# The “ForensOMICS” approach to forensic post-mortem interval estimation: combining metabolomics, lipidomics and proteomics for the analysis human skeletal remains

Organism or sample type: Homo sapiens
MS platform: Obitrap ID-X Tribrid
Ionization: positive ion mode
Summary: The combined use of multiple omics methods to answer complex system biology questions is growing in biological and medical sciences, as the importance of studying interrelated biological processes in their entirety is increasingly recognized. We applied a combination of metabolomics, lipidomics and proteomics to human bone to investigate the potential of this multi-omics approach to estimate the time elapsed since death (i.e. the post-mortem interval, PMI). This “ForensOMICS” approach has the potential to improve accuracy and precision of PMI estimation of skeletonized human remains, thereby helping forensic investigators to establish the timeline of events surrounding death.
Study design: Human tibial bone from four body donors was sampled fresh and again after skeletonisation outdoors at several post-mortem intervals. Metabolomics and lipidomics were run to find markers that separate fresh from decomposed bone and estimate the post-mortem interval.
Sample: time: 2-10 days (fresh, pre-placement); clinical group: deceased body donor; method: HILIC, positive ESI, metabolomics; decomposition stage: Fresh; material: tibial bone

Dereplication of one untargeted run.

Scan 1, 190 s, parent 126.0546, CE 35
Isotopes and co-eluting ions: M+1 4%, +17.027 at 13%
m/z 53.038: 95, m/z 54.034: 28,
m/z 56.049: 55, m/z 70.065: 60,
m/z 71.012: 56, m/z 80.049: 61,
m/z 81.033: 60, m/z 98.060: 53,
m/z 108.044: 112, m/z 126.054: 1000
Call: The ion is C6H8NO2+.
Assigned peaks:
- m/z 53.038 C4H5+ (loss of C2H3NO2)
- m/z 54.034 C3H4N+ (loss of C3H4O2)
- m/z 56.049 C3H6N+ (loss of C3H2O2)
- m/z 70.065 C4H8N+ (loss of C2O2)
- m/z 71.012 C3H3O2+ (loss of C3H5N)
- m/z 80.049 C5H6N+ (loss of CH2O2)
- m/z 81.033 C5H5O+ (loss of CH3NO)
- m/z 98.060 C5H8NO+ (loss of CO)
- m/z 108.044 C6H6NO+ (loss of H2O)
- m/z 126.054 precursor

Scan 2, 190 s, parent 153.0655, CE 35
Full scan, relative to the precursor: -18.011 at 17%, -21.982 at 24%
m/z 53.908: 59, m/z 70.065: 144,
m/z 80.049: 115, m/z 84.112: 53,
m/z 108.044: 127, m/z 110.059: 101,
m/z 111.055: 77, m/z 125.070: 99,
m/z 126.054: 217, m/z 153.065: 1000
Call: The ion is C7H9N2O2+.
Assigned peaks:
- m/z 70.065 C4H8N+ (loss of C3HNO2)
- m/z 80.049 C5H6N+ (loss of C2H3NO2)
- m/z 108.044 C6H6NO+ (loss of CH3NO)
- m/z 110.059 C6H8NO+ (loss of HNCO)
- m/z 111.055 C5H7N2O+ (loss of C2H2O)
- m/z 125.070 C6H9N2O+ (loss of CO)
- m/z 126.054 C6H8NO2+ (loss of HCN)
- m/z 153.065 precursor

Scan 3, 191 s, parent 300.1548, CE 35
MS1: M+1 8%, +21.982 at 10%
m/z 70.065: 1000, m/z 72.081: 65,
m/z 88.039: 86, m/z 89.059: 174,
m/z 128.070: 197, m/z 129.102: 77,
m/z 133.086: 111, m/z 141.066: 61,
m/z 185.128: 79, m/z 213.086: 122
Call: Ion C13H22N3O5+, likely [M+H]+ of C13H21N3O5; structure open.
Assigned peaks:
- m/z 70.065 C4H8N+
- m/z 72.081 C4H10N+
- m/z 88.039 C3H6NO2+
- m/z 89.059 C4H9O2+
- m/z 128.070 C6H10NO2+
- m/z 129.102 C6H13N2O+
- m/z 133.086 C6H13O3+
- m/z 141.066 C6H9N2O2+
- m/z 185.128 C9H17N2O2+
- m/z 213.086 C9H13N2O4+ (loss of C4H9NO)

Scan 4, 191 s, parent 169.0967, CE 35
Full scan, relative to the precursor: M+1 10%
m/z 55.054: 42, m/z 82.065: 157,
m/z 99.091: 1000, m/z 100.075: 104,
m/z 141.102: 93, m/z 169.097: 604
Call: The ion is C8H13N2O2+.
Assigned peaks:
- m/z 55.054 C4H7+
- m/z 82.065 C5H8N+ (loss of C3H5NO2)
- m/z 99.091 C5H11N2+ (loss of C3H2O2)
- m/z 100.075 C5H10NO+ (loss of C3H3NO)
- m/z 141.102 C7H13N2O+ (loss of CO)
- m/z 169.097 precursor

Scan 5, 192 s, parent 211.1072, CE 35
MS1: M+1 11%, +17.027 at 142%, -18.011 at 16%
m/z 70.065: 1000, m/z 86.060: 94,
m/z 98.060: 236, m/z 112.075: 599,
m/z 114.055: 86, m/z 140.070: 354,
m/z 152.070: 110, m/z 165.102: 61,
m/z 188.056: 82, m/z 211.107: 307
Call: The ion is C10H15N2O3+. Class: Carboxylic acids and derivatives.
Assigned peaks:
- m/z 70.065 C4H8N+
- m/z 86.060 C4H8NO+
- m/z 98.060 C5H8NO+
- m/z 112.075 C6H10NO+ (loss of C4H5NO2)
- m/z 114.055 C5H8NO2+ (loss of C5H7NO)
- m/z 140.070 C7H10NO2+ (loss of C3H5NO)
- m/z 152.070 C8H10NO2+ (loss of C2H5NO)
- m/z 165.102 C9H13N2O+ (loss of CH2O2)
- m/z 211.107 precursor
Candidates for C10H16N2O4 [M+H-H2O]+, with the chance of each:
- CC(=O)N1CCCC1C(=O)NC(C)C(=O)O (in silico) (0.15)
- other (0.85)

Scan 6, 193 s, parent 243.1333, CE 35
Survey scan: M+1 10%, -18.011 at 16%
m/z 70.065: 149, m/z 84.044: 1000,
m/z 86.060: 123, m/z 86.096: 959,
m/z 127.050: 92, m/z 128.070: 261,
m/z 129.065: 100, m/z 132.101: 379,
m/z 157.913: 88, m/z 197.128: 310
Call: The ion is C11H19N2O4+. Class: Carboxylic acids and derivatives.
Assigned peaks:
- m/z 70.065 C4H8N+
- m/z 84.044 C4H6NO+
- m/z 86.060 C4H8NO+
- m/z 86.096 C5H12N+
- m/z 127.050 C5H7N2O2+
- m/z 128.070 C6H10NO2+
- m/z 129.065 C5H9N2O2+
- m/z 132.101 C6H14NO2+
- m/z 197.128 C10H17N2O2+ (loss of CH2O2)

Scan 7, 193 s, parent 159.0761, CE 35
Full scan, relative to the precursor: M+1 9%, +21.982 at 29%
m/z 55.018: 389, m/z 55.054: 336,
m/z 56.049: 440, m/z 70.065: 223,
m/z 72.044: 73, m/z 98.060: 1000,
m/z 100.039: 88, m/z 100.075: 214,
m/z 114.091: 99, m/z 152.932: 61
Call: The ion is C6H11N2O3+.
Assigned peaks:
- m/z 55.018 C3H3O+
- m/z 55.054 C4H7+
- m/z 56.049 C3H6N+
- m/z 70.065 C4H8N+ (loss of C2H3NO3)
- m/z 72.044 C3H6NO+ (loss of C3H5NO2)
- m/z 98.060 C5H8NO+ (loss of CH3NO2)
- m/z 100.039 C4H6NO2+ (loss of C2H5NO)
- m/z 100.075 C5H10NO+ (loss of CHNO2)

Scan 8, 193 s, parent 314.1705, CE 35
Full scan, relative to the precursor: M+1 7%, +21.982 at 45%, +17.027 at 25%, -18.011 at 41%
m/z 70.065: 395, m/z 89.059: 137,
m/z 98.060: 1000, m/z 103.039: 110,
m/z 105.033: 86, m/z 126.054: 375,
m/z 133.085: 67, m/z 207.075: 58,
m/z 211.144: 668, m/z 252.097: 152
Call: Ion C14H24N3O5+, likely [M+H]+ of C14H23N3O5; structure open.
Assigned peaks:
- m/z 70.065 C4H8N+
- m/z 89.059 C4H9O2+
- m/z 98.060 C5H8NO+
- m/z 103.039 C4H7O3+
- m/z 105.033 C7H5O+
- m/z 126.054 C6H8NO2+
- m/z 133.085 C6H13O3+
- m/z 211.144 C11H19N2O2+
- m/z 252.097 C11H14N3O4+ (loss of C3H10O)
Candidates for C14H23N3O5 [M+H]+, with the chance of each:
- CC(C)CC(NC(=O)C1CCCN1C=O)C(=O)NCC(=O)O (in silico) (0.08)
- CCC(C)C(NC(=O)C1CCCN1C=O)C(=O)NCC(=O)O (in silico) (0.08)
- other (0.84)

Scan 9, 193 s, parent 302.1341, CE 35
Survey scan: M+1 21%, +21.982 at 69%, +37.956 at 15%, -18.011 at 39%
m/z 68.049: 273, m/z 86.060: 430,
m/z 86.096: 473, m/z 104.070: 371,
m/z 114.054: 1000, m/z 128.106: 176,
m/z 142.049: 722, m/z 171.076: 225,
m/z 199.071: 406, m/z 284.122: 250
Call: The ion is C12H20N3O6+. Class: Carboxylic acids and derivatives.
Assigned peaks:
- m/z 68.049 C4H6N+
- m/z 86.060 C4H8NO+
- m/z 86.096 C5H12N+
- m/z 104.070 C4H10NO2+
- m/z 114.054 C5H8NO2+
- m/z 128.106 C7H14NO+
- m/z 142.049 C6H8NO3+
- m/z 171.076 C7H11N2O3+
- m/z 199.071 C8H11N2O4+

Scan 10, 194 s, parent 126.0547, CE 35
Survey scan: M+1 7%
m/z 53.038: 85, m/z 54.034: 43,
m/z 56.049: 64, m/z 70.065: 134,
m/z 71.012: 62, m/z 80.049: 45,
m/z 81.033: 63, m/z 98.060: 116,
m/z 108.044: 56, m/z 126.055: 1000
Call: The ion is C6H8NO2+.
Assigned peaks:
- m/z 53.038 C4H5+ (loss of C2H3NO2)
- m/z 54.034 C3H4N+ (loss of C3H4O2)
- m/z 56.049 C3H6N+ (loss of C3H2O2)
- m/z 70.065 C4H8N+ (loss of C2O2)
- m/z 71.012 C3H3O2+ (loss of C3H5N)
- m/z 80.049 C5H6N+ (loss of CH2O2)
- m/z 81.033 C5H5O+ (loss of CH3NO)
- m/z 98.060 C5H8NO+ (loss of CO)
- m/z 108.044 C6H6NO+ (loss of H2O)
- m/z 126.055 precursor

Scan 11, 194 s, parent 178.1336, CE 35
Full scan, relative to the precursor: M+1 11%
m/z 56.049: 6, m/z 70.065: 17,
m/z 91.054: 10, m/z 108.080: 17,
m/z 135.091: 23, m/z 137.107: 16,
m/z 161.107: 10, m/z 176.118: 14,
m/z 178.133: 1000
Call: The ion is C10H16N3+.
Assigned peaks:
- m/z 56.049 C3H6N+
- m/z 70.065 C4H8N+
- m/z 91.054 C7H7+ (loss of C3H9N3)
- m/z 108.080 C7H10N+ (loss of C3H6N2)
- m/z 135.091 C8H11N2+ (loss of C2H5N)
- m/z 137.107 C8H13N2+ (loss of C2H3N)
- m/z 161.107 C10H13N2+ (loss of NH3)
- m/z 178.133 precursor

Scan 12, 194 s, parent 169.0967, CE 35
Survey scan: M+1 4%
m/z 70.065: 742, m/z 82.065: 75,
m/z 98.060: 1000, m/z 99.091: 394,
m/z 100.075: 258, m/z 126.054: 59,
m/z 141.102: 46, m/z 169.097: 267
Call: The ion is C8H13N2O2+.
Assigned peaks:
- m/z 70.065 C4H8N+ (loss of C4H5NO2)
- m/z 82.065 C5H8N+ (loss of C3H5NO2)
- m/z 98.060 C5H8NO+ (loss of C3H5NO)
- m/z 99.091 C5H11N2+ (loss of C3H2O2)
- m/z 100.075 C5H10NO+ (loss of C3H3NO)
- m/z 126.054 C6H8NO2+ (loss of C2H5N)
- m/z 141.102 C7H13N2O+ (loss of CO)
- m/z 169.097 precursor

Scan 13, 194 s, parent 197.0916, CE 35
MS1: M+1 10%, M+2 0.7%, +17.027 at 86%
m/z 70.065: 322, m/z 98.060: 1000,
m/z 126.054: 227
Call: The ion is C9H13N2O3+.
Assigned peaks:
- m/z 70.065 C4H8N+
- m/z 98.060 C5H8NO+ (loss of C4H5NO2)
- m/z 126.054 C6H8NO2+ (loss of C3H5NO)
Candidates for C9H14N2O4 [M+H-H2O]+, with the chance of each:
- 2-[[2-(2-oxopyrrolidin-1-yl)acetyl]amino]propanoic acid, CC(NC(=O)CN1CCCC1=O)C(=O)O (0.23)
- other (0.77)

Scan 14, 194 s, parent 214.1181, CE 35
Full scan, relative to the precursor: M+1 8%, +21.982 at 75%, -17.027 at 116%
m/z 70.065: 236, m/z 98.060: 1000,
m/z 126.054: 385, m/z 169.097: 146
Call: Ion C9H16N3O3+, likely [M+H]+ of C9H15N3O3; structure open. Class: Carboxylic acids and derivatives.
Assigned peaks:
- m/z 70.065 C4H8N+
- m/z 98.060 C5H8NO+
- m/z 126.054 C6H8NO2+ (loss of C3H8N2O)
- m/z 169.097 C8H13N2O2+ (loss of CH3NO)
Candidates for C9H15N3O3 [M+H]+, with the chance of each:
- CC(NC(=O)C1CCCN1C=O)C(N)=O (in silico) (0.13)
- 2-[[2-(2-oxopyrrolidin-1-yl)acetyl]amino]propanamide, CC(NC(=O)CN1CCCC1=O)C(N)=O (0.08)
- other (0.79)

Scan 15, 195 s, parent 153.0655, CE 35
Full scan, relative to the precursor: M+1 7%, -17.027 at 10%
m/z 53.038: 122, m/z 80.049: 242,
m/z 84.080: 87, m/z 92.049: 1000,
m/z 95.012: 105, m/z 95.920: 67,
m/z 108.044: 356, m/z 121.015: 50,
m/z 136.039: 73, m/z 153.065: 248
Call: C7H8N2O2, [M+H]+: Cn1ccc(=O)c(C(=N)O)c1 or an isomer (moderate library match). Belongs to Organoheterocyclic compounds > Pyridines and derivatives.
Assigned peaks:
- m/z 53.038 C4H5+
- m/z 80.049 C5H6N+ (loss of C2H3NO2)
- m/z 92.049 C6H6N+ (loss of CH3NO2)
- m/z 95.012 C5H3O2+ (loss of C2H6N2)
- m/z 108.044 C6H6NO+ (loss of CH3NO)
- m/z 136.039 C7H6NO2+ (loss of NH3)
- m/z 153.065 precursor

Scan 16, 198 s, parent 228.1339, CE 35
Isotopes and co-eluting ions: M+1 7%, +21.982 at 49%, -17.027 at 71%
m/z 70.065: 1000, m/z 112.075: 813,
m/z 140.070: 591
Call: Ion C10H18N3O3+, likely [M+H]+ of C10H17N3O3; structure open. Class: Carboxylic acids and derivatives.
Assigned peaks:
- m/z 70.065 C4H8N+
- m/z 112.075 C6H10NO+
- m/z 140.070 C7H10NO2+ (loss of C3H8N2O)
Candidates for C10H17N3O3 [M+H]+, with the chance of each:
- CC(=O)N1CCCC1C(=O)NC(C)C(N)=O (in silico) (0.16)
- other (0.84)

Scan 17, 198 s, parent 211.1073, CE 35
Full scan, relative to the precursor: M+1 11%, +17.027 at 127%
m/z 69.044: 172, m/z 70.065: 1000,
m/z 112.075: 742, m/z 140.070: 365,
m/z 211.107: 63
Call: The ion is C10H15N2O3+. Class: Carboxylic acids and derivatives.
Assigned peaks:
- m/z 69.044 C3H5N2+
- m/z 70.065 C4H8N+
- m/z 112.075 C6H10NO+ (loss of C4H5NO2)
- m/z 140.070 C7H10NO2+ (loss of C3H5NO)
- m/z 211.107 precursor
Candidates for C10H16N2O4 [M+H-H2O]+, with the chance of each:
- CC(=O)N1CCCC1C(=O)NC(C)C(=O)O (in silico) (0.15)
- other (0.85)

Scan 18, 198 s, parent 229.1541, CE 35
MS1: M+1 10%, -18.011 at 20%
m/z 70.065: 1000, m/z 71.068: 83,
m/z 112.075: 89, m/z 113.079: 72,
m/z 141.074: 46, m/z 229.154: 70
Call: The ion is C11H21N2O3+. Class: Carboxylic acids and derivatives.
Assigned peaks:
- m/z 70.065 C4H8N+
- m/z 112.075 C6H10NO+
- m/z 229.154 precursor
Candidates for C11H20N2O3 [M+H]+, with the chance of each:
- Pro-ile, CCC(C)C(NC(=O)C1CCCN1)C(=O)O (0.11)
- other (0.89)

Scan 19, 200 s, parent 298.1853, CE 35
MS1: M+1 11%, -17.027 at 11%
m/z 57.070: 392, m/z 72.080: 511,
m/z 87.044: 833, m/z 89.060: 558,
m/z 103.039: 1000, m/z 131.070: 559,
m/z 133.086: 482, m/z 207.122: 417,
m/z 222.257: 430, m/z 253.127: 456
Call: The ion is C12H28NO7+.
Assigned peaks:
- m/z 57.070 C4H9+
- m/z 87.044 C4H7O2+
- m/z 89.060 C4H9O2+
- m/z 103.039 C4H7O3+
- m/z 131.070 C6H11O3+
- m/z 133.086 C6H13O3+
- m/z 207.122 C9H19O5+ (loss of C3H9NO2)
- m/z 253.127 C10H21O7+ (loss of C2H7N)

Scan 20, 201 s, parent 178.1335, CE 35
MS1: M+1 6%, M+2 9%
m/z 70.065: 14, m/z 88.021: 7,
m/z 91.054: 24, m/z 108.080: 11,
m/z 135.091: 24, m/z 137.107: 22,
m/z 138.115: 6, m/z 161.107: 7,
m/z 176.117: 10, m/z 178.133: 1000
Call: The ion is C10H16N3+.
Assigned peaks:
- m/z 70.065 C4H8N+
- m/z 91.054 C7H7+ (loss of C3H9N3)
- m/z 108.080 C7H10N+ (loss of C3H6N2)
- m/z 135.091 C8H11N2+ (loss of C2H5N)
- m/z 137.107 C8H13N2+ (loss of C2H3N)
- m/z 161.107 C10H13N2+ (loss of NH3)
- m/z 178.133 precursor

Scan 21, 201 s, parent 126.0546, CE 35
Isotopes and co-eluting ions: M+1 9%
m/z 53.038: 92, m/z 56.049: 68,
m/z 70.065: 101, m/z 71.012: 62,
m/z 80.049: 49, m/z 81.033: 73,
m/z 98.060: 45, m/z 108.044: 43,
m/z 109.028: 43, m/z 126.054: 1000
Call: The ion is C6H8NO2+.
Assigned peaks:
- m/z 53.038 C4H5+ (loss of C2H3NO2)
- m/z 56.049 C3H6N+ (loss of C3H2O2)
- m/z 70.065 C4H8N+ (loss of C2O2)
- m/z 71.012 C3H3O2+ (loss of C3H5N)
- m/z 80.049 C5H6N+ (loss of CH2O2)
- m/z 81.033 C5H5O+ (loss of CH3NO)
- m/z 98.060 C5H8NO+ (loss of CO)
- m/z 108.044 C6H6NO+ (loss of H2O)
- m/z 109.028 C6H5O2+ (loss of NH3)
- m/z 126.054 precursor

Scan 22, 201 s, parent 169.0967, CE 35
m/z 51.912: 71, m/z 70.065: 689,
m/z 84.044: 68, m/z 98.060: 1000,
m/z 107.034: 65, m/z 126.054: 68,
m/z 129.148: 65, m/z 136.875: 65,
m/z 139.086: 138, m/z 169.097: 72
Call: The ion is C8H13N2O2+.
Assigned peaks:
- m/z 70.065 C4H8N+ (loss of C4H5NO2)
- m/z 84.044 C4H6NO+ (loss of C4H7NO)
- m/z 98.060 C5H8NO+ (loss of C3H5NO)
- m/z 126.054 C6H8NO2+ (loss of C2H5N)
- m/z 139.086 C7H11N2O+ (loss of CH2O)
- m/z 169.097 precursor

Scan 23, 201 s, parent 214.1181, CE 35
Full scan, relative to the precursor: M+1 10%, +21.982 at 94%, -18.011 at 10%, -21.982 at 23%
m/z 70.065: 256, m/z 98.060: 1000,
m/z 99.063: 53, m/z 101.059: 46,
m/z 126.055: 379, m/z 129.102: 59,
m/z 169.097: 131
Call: Ion C9H16N3O3+, likely [M+H]+ of C9H15N3O3; structure open. Class: Carboxylic acids and derivatives.
Assigned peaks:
- m/z 70.065 C4H8N+
- m/z 98.060 C5H8NO+
- m/z 101.059 C5H9O2+
- m/z 126.055 C6H8NO2+ (loss of C3H8N2O)
- m/z 129.102 C6H13N2O+ (loss of C3H3NO2)
- m/z 169.097 C8H13N2O2+ (loss of CH3NO)
Candidates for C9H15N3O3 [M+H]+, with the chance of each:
- CC(NC(=O)C1CCCN1C=O)C(N)=O (in silico) (0.13)
- 2-[[2-(2-oxopyrrolidin-1-yl)acetyl]amino]propanamide, CC(NC(=O)CN1CCCC1=O)C(N)=O (0.08)
- other (0.79)

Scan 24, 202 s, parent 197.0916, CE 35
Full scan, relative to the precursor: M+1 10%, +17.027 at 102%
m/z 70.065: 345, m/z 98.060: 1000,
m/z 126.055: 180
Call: The ion is C9H13N2O3+.
Assigned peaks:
- m/z 70.065 C4H8N+
- m/z 98.060 C5H8NO+ (loss of C4H5NO2)
- m/z 126.055 C6H8NO2+ (loss of C3H5NO)

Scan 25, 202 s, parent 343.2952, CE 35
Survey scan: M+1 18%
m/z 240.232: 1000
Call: [M]+ of Lauramidopropyl betaine (C19H39N2O3); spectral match. CCCCCCCCCCCC(=O)NCCC[N+](C)(C)CC(=O)O The spectrum does not place double bonds or branches.
Assigned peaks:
- m/z 240.232 C15H30NO+

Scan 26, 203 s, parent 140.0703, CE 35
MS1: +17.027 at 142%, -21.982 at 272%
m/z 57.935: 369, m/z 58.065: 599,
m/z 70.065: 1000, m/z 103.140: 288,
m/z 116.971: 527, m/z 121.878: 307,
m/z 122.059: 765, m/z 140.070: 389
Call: The ion is C7H10NO2+.
Assigned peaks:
- m/z 58.065 C3H8N+ (loss of C4H2O2)
- m/z 70.065 C4H8N+ (loss of C3H2O2)
- m/z 122.059 C7H8NO+ (loss of H2O)
- m/z 140.070 precursor

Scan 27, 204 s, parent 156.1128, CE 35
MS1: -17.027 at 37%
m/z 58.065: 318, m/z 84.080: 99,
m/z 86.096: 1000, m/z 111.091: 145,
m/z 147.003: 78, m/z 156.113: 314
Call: Ion C7H14N3O+, likely [M+H]+ of C7H13N3O; structure open.
Assigned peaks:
- m/z 58.065 C3H8N+ (loss of C4H6N2O)
- m/z 84.080 C5H10N+ (loss of C2H4N2O)
- m/z 86.096 C5H12N+ (loss of C2H2N2O)
- m/z 111.091 C6H11N2+ (loss of CH3NO)
- m/z 156.113 precursor

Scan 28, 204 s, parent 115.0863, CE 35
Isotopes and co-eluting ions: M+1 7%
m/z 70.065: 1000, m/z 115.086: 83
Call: The ion is C5H11N2O+. May be an in-source fragment.
Assigned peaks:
- m/z 70.065 C4H8N+ (loss of CH3NO)
- m/z 115.086 precursor

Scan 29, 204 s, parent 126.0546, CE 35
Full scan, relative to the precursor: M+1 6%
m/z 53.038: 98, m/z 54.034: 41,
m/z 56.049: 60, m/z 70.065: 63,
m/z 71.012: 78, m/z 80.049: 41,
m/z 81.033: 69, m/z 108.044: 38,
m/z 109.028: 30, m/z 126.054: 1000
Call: The ion is C6H8NO2+.
Assigned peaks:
- m/z 53.038 C4H5+ (loss of C2H3NO2)
- m/z 54.034 C3H4N+ (loss of C3H4O2)
- m/z 56.049 C3H6N+ (loss of C3H2O2)
- m/z 70.065 C4H8N+ (loss of C2O2)
- m/z 71.012 C3H3O2+ (loss of C3H5N)
- m/z 80.049 C5H6N+ (loss of CH2O2)
- m/z 81.033 C5H5O+ (loss of CH3NO)
- m/z 108.044 C6H6NO+ (loss of H2O)
- m/z 109.028 C6H5O2+ (loss of NH3)
- m/z 126.054 precursor

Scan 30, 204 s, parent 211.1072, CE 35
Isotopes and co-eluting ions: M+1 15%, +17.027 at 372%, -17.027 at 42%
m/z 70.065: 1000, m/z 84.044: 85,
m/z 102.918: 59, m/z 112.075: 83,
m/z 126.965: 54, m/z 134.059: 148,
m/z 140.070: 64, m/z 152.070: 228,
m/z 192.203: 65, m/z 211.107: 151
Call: The ion is C10H15N2O3+.
Assigned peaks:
- m/z 70.065 C4H8N+
- m/z 84.044 C4H6NO+
- m/z 112.075 C6H10NO+ (loss of C4H5NO2)
- m/z 134.059 C8H8NO+ (loss of C2H7NO2)
- m/z 140.070 C7H10NO2+ (loss of C3H5NO)
- m/z 152.070 C8H10NO2+ (loss of C2H5NO)
- m/z 211.107 precursor

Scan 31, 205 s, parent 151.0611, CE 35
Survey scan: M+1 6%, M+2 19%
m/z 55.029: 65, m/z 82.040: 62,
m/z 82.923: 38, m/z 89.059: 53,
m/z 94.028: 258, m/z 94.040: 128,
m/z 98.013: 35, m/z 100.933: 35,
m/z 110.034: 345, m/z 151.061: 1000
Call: The ion is C6H7N4O+. Class: Imidazopyrimidines.
Assigned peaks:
- m/z 55.029 C2H3N2+ (loss of C4H4N2O)
- m/z 82.040 C3H4N3+ (loss of C3H3NO)
- m/z 94.028 C5H4NO+ (loss of CH3N3)
- m/z 94.040 C4H4N3+ (loss of C2H3NO)
- m/z 110.034 C4H4N3O+ (loss of C2H3N)
- m/z 151.061 precursor

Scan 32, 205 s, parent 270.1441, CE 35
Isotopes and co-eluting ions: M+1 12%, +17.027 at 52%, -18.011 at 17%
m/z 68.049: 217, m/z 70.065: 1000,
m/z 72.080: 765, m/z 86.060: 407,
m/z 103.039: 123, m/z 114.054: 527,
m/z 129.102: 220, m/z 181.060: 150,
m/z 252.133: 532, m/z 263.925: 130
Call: Ion C12H20N3O4+, likely [M+H]+ of C12H19N3O4; structure open. Class: Carboxylic acids and derivatives.
Assigned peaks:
- m/z 68.049 C4H6N+
- m/z 70.065 C4H8N+
- m/z 72.080 C4H10N+
- m/z 86.060 C4H8NO+
- m/z 103.039 C4H7O3+
- m/z 114.054 C5H8NO2+
- m/z 129.102 C6H13N2O+
- m/z 181.060 C8H9N2O3+ (loss of C4H11NO)
- m/z 252.133 C12H18N3O3+ (loss of H2O)

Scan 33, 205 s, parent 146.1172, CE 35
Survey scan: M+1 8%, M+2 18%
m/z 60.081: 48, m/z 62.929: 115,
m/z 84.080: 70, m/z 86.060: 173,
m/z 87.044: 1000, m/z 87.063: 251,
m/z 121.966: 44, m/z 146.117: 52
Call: The ion is C7H16NO2+.
Assigned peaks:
- m/z 60.081 C3H10N+ (loss of C4H6O2)
- m/z 84.080 C5H10N+ (loss of C2H6O2)
- m/z 86.060 C4H8NO+ (loss of C3H8O)
- m/z 87.044 C4H7O2+ (loss of C3H9N)
- m/z 146.117 precursor

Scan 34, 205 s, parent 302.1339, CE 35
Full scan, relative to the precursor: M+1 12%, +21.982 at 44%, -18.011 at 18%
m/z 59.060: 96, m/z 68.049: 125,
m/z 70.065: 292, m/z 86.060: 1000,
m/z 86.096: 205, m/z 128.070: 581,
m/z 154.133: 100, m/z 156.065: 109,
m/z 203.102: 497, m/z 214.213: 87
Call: Ion C12H20N3O6+, likely [M+H]+ of C12H19N3O6; structure open. Class: Carboxylic acids and derivatives.
Assigned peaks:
- m/z 59.060 C2H7N2+
- m/z 68.049 C4H6N+
- m/z 70.065 C4H8N+
- m/z 86.060 C4H8NO+
- m/z 86.096 C5H12N+
- m/z 128.070 C6H10NO2+
- m/z 154.133 C8H16N3+
- m/z 156.065 C7H10NO3+
- m/z 203.102 C8H15N2O4+ (loss of C4H5NO2)

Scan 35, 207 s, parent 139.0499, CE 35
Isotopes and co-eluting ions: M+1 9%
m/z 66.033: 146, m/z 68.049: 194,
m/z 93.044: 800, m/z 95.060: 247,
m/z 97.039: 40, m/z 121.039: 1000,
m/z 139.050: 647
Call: C6H6N2O2, seen as [M+H]+. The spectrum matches Urocanic acid, O=C(O)C=Cc1cnc[nH]1 (MSI level 2). (Organoheterocyclic compounds / Azoles).
Assigned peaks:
- m/z 66.033 C4H4N+ (loss of C2H3NO2)
- m/z 68.049 C4H6N+ (loss of C2HNO2)
- m/z 93.044 C5H5N2+ (loss of CH2O2)
- m/z 95.060 C5H7N2+ (loss of CO2)
- m/z 97.039 C4H5N2O+ (loss of C2H2O)
- m/z 121.039 C6H5N2O+ (loss of H2O)
- m/z 139.050 precursor

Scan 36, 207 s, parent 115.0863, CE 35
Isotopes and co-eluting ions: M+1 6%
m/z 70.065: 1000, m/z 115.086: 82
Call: The ion is C5H11N2O+. May be an in-source fragment.
Assigned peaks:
- m/z 70.065 C4H8N+ (loss of CH3NO)
- m/z 115.086 precursor

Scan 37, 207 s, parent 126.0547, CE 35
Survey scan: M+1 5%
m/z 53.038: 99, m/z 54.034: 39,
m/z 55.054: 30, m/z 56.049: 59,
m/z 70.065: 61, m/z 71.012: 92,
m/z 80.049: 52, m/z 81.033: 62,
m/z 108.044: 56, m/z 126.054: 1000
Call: The ion is C6H8NO2+.
Assigned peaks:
- m/z 53.038 C4H5+ (loss of C2H3NO2)
- m/z 54.034 C3H4N+ (loss of C3H4O2)
- m/z 55.054 C4H7+ (loss of C2HNO2)
- m/z 56.049 C3H6N+ (loss of C3H2O2)
- m/z 70.065 C4H8N+ (loss of C2O2)
- m/z 71.012 C3H3O2+ (loss of C3H5N)
- m/z 80.049 C5H6N+ (loss of CH2O2)
- m/z 81.033 C5H5O+ (loss of CH3NO)
- m/z 108.044 C6H6NO+ (loss of H2O)
- m/z 126.054 precursor

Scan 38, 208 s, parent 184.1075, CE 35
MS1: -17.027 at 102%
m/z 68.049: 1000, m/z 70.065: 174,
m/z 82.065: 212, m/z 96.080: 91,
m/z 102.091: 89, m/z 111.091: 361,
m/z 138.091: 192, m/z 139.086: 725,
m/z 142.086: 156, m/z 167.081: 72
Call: Ion C8H14N3O2+, likely [M+H]+ of C8H13N3O2; structure open. Class: Carboxylic acids and derivatives.
Assigned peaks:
- m/z 68.049 C4H6N+
- m/z 70.065 C4H8N+
- m/z 82.065 C5H8N+
- m/z 96.080 C6H10N+ (loss of C2H4N2O2)
- m/z 102.091 C5H12NO+ (loss of C3H2N2O)
- m/z 111.091 C6H11N2+ (loss of C2H3NO2)
- m/z 139.086 C7H11N2O+ (loss of CH3NO)
- m/z 142.086 C7H12NO2+ (loss of CH2N2)
- m/z 167.081 C8H11N2O2+ (loss of NH3)
